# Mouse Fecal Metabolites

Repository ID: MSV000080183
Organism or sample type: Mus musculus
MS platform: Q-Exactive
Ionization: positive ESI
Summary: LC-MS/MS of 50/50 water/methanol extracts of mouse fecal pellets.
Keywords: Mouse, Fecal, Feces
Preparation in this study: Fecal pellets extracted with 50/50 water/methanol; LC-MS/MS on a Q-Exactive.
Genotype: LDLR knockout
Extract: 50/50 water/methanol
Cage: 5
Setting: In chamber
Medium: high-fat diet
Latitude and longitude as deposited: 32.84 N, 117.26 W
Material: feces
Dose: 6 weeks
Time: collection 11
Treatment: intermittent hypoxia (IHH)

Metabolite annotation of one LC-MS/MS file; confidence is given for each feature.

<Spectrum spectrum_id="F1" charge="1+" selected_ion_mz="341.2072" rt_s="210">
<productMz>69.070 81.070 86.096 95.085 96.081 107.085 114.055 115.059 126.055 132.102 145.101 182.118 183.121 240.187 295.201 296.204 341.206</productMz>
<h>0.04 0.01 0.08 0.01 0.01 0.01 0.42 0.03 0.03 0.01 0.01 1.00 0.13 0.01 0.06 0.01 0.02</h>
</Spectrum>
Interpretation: Fragments: 182.118 C10H16NO2+, 114.055 C5H8NO2+. Ion C17H29N2O5+, likely [M+H]+ of C17H28N2O5; structure open. Likely class: Carboxylic acids and derivatives. Estimated probability 0.87.

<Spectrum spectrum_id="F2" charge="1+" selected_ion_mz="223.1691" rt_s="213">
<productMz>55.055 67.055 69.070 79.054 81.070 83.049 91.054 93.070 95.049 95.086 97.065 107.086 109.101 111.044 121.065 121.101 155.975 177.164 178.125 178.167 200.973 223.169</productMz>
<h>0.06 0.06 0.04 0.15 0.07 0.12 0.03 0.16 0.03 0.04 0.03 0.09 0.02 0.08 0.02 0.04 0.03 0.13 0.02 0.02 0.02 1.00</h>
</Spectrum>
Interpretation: Fragments: 177.164 C13H21+, 93.070 C7H9+, 83.049 C5H7O+, 79.054 C6H7+. Ion C14H23O2+, likely [M+H]+ of C14H22O2; structure open. Estimated probability 0.73.

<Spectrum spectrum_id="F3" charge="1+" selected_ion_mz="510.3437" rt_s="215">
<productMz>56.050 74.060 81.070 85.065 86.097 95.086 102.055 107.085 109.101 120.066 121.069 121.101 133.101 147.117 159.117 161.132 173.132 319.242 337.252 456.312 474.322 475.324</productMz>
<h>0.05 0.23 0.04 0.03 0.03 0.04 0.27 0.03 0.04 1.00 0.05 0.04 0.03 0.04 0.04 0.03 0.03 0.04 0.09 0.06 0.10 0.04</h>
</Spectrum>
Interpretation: Fragments: 120.066 C4H10NO3+, 102.055 C4H8NO2+. Ion C28H48NO7+, likely [M+H]+ of C28H47NO7; structure open. Likely class: Steroids and steroid derivatives. Estimated probability 0.87.
Ranked candidates for C28H47NO7 [M+H]+: 8% Thr-bMCA, CC(O)C(NC(=O)CCC(C)C1CCC2C3C(O)C(O)C4CC(O)CCC4(C)C3CCC12C)C(=O)O (in silico); 5% Thr-CA, CC(O)C(NC(=O)CCC(C)C1CCC2C3C(O)CC4CC(O)CCC4(C)C3CC(O)C12C)C(=O)O; 87% none of these

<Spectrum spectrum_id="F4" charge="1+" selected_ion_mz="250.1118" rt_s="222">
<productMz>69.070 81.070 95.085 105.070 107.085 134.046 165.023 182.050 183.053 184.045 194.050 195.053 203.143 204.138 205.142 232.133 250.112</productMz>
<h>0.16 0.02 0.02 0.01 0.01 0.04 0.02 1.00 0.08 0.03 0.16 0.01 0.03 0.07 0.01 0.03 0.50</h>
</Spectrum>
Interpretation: Main product ions: 194.050 C7H8N5S+, 182.050 C6H8N5S+. Composition C11H16N5S+; not identified further. Likely class: Imidazopyrimidines. Estimated probability 0.96.

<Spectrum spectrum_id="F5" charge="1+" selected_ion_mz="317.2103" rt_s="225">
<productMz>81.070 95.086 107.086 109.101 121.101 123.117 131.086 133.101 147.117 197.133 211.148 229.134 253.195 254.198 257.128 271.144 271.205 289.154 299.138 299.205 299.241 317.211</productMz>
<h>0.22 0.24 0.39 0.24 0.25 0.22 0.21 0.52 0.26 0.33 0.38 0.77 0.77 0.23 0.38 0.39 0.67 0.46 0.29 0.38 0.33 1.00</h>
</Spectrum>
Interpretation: Main product ions: 271.205 C19H27O+, 253.195 C19H25+, 211.148 C16H19+, 197.133 C15H17+, 133.101 C10H13+, 107.086 C8H11+. Composition C20H29O3+; not identified further. Estimated probability 1.00.

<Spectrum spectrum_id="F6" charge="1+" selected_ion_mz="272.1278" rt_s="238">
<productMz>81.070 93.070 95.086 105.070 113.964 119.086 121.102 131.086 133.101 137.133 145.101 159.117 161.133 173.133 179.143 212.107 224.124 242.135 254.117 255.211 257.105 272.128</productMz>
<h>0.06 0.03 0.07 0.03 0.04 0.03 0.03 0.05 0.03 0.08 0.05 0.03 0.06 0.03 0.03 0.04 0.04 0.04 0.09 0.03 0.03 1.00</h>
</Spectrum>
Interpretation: Peaks explained: 254.117 C16H16NO2+, 212.107 C14H14NO+, 145.101 C11H13+, 131.086 C10H11+, 95.086 C7H11+, 81.070 C6H9+. Best ion formula, uncertain: C16H18NO3+. Estimated probability 0.74.

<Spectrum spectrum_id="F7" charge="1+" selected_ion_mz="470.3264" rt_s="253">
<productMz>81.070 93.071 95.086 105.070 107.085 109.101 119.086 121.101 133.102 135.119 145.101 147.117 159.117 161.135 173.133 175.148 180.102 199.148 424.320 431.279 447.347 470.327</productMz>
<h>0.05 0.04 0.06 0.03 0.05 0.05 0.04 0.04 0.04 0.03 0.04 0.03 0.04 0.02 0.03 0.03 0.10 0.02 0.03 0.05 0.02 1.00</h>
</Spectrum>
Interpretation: Composition C29H44NO4+; not identified further. This ion alone may not settle the call. Estimated probability 0.92.

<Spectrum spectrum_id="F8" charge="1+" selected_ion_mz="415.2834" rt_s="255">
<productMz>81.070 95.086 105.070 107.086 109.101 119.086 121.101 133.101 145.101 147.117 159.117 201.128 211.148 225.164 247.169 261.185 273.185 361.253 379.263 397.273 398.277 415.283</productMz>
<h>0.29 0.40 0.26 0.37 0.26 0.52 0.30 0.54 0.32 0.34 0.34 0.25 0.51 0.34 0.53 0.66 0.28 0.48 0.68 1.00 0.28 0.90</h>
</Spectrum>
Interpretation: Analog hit: 3-Dehydrocholic acid | CC(CCC(=O)O)C1CCC2C3C(O)CC4CC(=O)CCC4(C)C3CC(O)C12C | [M+H-2H2O]+ | delta +44.0262 | +C2H4O. That gives C26H39O4+. The scaffold is a hypothesis.

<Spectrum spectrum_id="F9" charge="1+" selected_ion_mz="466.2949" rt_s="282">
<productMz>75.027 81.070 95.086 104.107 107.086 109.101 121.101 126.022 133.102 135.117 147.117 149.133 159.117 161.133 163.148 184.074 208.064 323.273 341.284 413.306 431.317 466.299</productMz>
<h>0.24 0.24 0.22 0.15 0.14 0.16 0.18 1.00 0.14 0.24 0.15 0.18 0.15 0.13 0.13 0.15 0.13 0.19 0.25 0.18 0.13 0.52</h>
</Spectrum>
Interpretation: Main product ions: 341.284 C24H37O+, 135.117 C10H15+, 126.022 C2H8NO3S+, 95.086 C7H11+, 81.070 C6H9+, 75.027 C3H7S+. Taurolithocholic acid, CC(CCC(=O)NCCS(=O)(=O)O)C1CCC2C3CCC4CC(O)CCC4(C)C3CCC12C or a close isomer (C26H45NO5S, [M+H-H2O]+). Likely class: Steroids and steroid derivatives. Estimated probability 0.91.
Ranked candidates for C26H45NO5S [M+H-H2O]+: 38% Taurolithocholic acid, CC(CCC(=O)NCCS(=O)(=O)O)C1CCC2C3CCC4CC(O)CCC4(C)C3CCC12C; 3% CC(CCC(=O)NCCS(=O)(=O)O)C1CCC2C3CCC4CC(O)CCC4(C)C3CC(C)C12; 59% none of these

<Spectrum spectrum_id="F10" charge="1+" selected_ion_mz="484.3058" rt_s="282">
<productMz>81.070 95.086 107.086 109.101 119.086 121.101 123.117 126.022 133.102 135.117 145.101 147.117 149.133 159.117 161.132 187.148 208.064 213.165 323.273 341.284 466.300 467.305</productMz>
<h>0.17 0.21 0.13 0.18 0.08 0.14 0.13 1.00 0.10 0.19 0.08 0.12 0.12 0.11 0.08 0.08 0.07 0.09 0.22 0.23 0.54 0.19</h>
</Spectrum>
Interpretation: The precursor loses H2O (water) to 466.300. Taurolithocholic acid, C26H45NO5S, [M+H]+, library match (level 2). SMILES C1CC2(C)C(CCC3C2CCC2(C)C(C(C)CCC(=O)NCCS(=O)(=O)O)CCC32)CC1O. (Lipids and lipid-like molecules / Steroids and steroid derivatives)

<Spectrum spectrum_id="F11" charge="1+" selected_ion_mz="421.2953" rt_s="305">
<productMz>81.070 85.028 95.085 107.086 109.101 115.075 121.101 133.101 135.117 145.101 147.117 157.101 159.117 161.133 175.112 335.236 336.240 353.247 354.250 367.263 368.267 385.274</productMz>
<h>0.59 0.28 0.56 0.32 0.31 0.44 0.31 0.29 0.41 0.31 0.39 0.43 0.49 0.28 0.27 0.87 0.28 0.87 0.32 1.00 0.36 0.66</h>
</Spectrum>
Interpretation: Assigned ions: 367.263 C25H35O2+, 335.236 C24H31O+. Ion C25H41O5+, likely [M+H]+ of C25H40O5; structure open. Likely class: Steroids and steroid derivatives. Estimated probability 0.97.
Ranked candidates for C25H40O5 [M+H]+: 9% COC(=O)CCC(C)C1CCC2C3C(=O)C(O)C4CC(O)CCC4(C)C3CCC12C (in silico); 8% COC(=O)CCC(C)C1CCC2C3OC(=O)CC4CC(O)CCC4(C)C3CCC12C; 5% COC(=O)CCC(C)C1CCC2C3C(CCC12C)C1(C)CCC(O)CC1(O)C3C=O; 3% COC(=O)CCC(C)C1CCC2C3CCC4CC(O)CCC4(C)C3C(O)C(=O)C12C; 3% COC(=O)CCC(C)C1CCC2C3CC(=O)OC4CC(O)CCC4(C)C3CCC12C; 72% none of these

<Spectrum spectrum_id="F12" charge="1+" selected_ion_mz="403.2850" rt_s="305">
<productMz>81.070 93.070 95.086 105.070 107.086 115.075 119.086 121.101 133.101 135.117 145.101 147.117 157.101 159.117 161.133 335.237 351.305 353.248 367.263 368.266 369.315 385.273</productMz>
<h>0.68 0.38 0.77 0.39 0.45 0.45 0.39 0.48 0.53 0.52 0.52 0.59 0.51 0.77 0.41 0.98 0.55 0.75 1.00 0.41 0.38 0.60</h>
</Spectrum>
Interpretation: The precursor loses H4O2 (two waters) to 367.263. C25H38O4, [M+H]+: COC(=O)CCC(C)C1CCC2C3CC(=O)C4CC(=O)CCC4(C)C3CCC12C or an isomer (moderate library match).

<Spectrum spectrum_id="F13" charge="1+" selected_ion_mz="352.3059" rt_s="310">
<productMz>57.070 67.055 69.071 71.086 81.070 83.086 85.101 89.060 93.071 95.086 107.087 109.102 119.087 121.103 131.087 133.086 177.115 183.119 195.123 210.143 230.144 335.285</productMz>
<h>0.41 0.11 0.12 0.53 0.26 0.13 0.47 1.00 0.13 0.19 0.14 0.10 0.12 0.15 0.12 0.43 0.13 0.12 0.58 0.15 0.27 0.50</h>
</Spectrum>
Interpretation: Peaks explained: 195.123 C8H19O5+, 85.101 C6H13+, 71.086 C5H11+. Ion C18H42NO5+, likely [M+NH4]+ of C18H38O5; structure open. Likely class: Organooxygen compounds. Estimated probability 0.96.
Ranked candidates for C18H38O5 [M+NH4]+: 44% 2-[2-[2-(2-decoxyethoxy)ethoxy]ethoxy]ethanol, CCCCCCCCCCOCCOCCOCCOCCO; 4% 2-[2-[2-[2-(8-methylnonoxy)ethoxy]ethoxy]ethoxy]ethanol, CC(C)CCCCCCCOCCOCCOCCOCCO; 52% none of these

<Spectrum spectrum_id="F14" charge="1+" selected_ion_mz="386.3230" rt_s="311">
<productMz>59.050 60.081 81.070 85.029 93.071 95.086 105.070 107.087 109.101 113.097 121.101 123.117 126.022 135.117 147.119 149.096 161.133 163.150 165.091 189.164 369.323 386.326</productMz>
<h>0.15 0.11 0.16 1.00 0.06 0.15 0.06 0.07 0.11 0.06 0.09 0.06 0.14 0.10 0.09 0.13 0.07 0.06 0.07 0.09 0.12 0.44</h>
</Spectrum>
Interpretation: Peaks explained: 95.086 C7H11+, 85.029 C4H5O2+, 81.070 C6H9+. Composition C22H44NO4+; not identified further. Likely class: Fatty Acyls. Estimated probability 0.99.

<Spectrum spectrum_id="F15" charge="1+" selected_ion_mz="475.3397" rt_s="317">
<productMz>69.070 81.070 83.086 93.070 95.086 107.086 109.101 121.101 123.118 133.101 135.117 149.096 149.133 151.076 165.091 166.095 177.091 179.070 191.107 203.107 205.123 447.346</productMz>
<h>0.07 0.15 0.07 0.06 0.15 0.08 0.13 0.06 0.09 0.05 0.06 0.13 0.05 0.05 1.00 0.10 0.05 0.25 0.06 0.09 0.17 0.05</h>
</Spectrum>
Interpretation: Fragments: 205.123 C13H17O2+, 179.070 C10H11O3+, 165.091 C10H13O2+, 149.096 C10H13O+, 95.086 C7H11+, 81.070 C6H9+. Composition C29H47O5+; not identified further. Likely class: Prenol lipids. Estimated probability 0.96.

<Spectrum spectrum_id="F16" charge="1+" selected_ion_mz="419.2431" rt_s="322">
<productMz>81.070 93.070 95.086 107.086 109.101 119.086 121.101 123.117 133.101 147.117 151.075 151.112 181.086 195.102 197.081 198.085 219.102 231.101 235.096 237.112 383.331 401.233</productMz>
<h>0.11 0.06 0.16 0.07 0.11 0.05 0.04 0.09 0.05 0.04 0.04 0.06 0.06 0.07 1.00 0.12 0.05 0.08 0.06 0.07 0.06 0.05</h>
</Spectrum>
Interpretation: Fragment formulas: 197.081 C10H13O4+, 109.101 C8H13+, 95.086 C7H11+. Composition C24H35O6+; not identified further. Likely class: Prenol lipids. Estimated probability 1.00.

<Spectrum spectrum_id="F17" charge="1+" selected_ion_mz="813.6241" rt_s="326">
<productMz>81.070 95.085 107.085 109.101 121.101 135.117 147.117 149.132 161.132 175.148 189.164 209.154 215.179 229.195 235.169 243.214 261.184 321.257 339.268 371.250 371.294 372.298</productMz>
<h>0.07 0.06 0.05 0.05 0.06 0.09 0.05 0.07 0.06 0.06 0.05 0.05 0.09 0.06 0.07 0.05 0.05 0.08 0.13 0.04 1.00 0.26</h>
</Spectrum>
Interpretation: Assigned ions: 371.294 C25H39O2+, 339.268 C24H35O+, 215.179 C16H23+, 135.117 C10H15+. Composition C50H85O8+; not identified further. Likely class: Steroids and steroid derivatives. Estimated probability 1.00.
Ranked candidates for C25H42O4 [2M+H]+: 21% COC(=O)CCC(C)C1CCC2C3CC(O)C4CC(O)CCC4(C)C3CCC12C; 14% COC(=O)CCC(C)C1CCC2C3C(O)CC4CC(O)CCC4(C)C3CCC12C; 4% Methyl Deoxycholate, COC(=O)CCC(C)C1CCC2C3CCC4CC(O)CCC4(C)C3CC(O)C12C; 4% COC(=O)CCC(C)C1CCC2C3CCC4CC(O)CCC4(C)C3C(O)CC12C; 3% COC(=O)CCC(C)C1CCC2C3CCC4(O)CC(O)CCC4(C)C3CCC12C; 54% none of these
